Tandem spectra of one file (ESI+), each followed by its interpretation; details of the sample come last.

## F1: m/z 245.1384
125.0962 100.00 (C8H13O+)
97.1012 62.65 (C7H13+)
189.1122 59.57 (C9H17O4+)
245.1379 39.75 (C12H21O5+ (precursor))
203.9047 34.33
83.0855 27.32 (C6H11+)
107.0854 9.36 (C8H11+)
57.0338 9.19 (C3H5O+)
180.8881 9.03
171.1013 8.83 (C9H15O3+)
176.9717 7.72
55.0545 7.60 (C4H7+)
67.0541 6.21 (C5H7+)
81.0698 5.72 (C6H9+)
199.9550 4.48
56.0134 3.96
Ion formula C12H21O5+; adduct and structure open. Retention 3.7 min.

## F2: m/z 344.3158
60.0447 100.00 (C2H6NO+)
308.2944 44.56 (C20H38NO+)
256.8815 15.39
67.0544 11.51 (C5H7+)
278.2847 6.97 (C19H36N+)
84.9597 6.08
240.2302 5.95
95.0855 5.37 (C7H11+)
306.2794 4.18
238.8707 3.57
316.3116 3.36
137.9687 3.34
226.8943 3.33
151.9722 3.05
280.8984 2.97
95.9115 2.69
197.8934 2.69
78.9325 2.42
Likely formula C20H41NO3 ([M+H]+, ion C20H42NO3+). Retention 6.0 min.

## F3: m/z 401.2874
401.2870 100.00 (C20H42NaO6+ (precursor))
283.2624 17.48 (C18H35O2+)
337.2052 1.90
247.8173 1.77
368.1915 1.39
375.0166 1.38
340.1395 1.37
250.9452 1.26
Likely formula C20H42O6 ([M+Na]+, ion C20H42NaO6+). Likely class: Organooxygen compounds. Another ion of the same compound would help confirm this. Retention 7.3 min.

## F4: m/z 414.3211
89.0596 100.00
121.0647 92.24 (C8H9O+)
165.0903 75.39 (C10H13O2+)
71.0856 72.66 (C5H11+)
133.0860 50.15
271.1542 44.65 (C14H23O5+)
85.1011 44.14 (C6H13+)
60.0446 29.79
396.4186 26.61
57.0703 25.78 (C4H9+)
350.7654 9.91
177.1114 9.48
147.0801 7.87 (C10H11O+)
352.3583 7.82
247.2055 7.73
209.1169 7.61 (C12H17O3+)
369.8337 7.52
368.7778 7.41
341.8392 6.46
52.9738 5.42
Ion formula C23H44NO5+; adduct and structure open. Retention 7.8 min.

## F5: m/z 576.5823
576.5825 100.00 (C37H74N3O+ (precursor))
295.3102 45.78 (C19H39N2+)
282.2788 10.82 (C18H36NO+)
413.3842 2.26
465.2158 2.15
118.8355 1.77
Ion formula C37H74N3O+; adduct and structure open. Likely class: Fatty Acyls. Retention 8.1 min.
Possible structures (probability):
CCCCCCCCCCCCCCCC(=O)NCC[N+]1(C)CCN=C1CCCCCCCCCCCCCCC as [M]+, p=0.30
CCCCCCCCCCCCCCCCC1=NCCN1CCNC(=O)CCCCCCCCCCCCCCC as [M+H]+, p=0.07
CCCCCCCCCCCCCCCC(=O)NCCN1CC[N+](C)=C1CCCCCCCCCCCCCCC as [M]+, p=0.03
none of these, p=0.60

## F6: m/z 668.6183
283.2632 100.00 (C18H35O2+)
311.2942 84.57 (C20H39O2+)
284.2674 10.24
252.7133 2.68
136.8184 2.56
102.9850 2.22
109.9070 2.19
51.9688 2.00
Ion formula probably C41H82NO5+. Retention 8.3 min.

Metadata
Mass spectrometer: Q Exactive
Run type: blank
Method: LC-MS/MS, Q Exactive, DDA
Title: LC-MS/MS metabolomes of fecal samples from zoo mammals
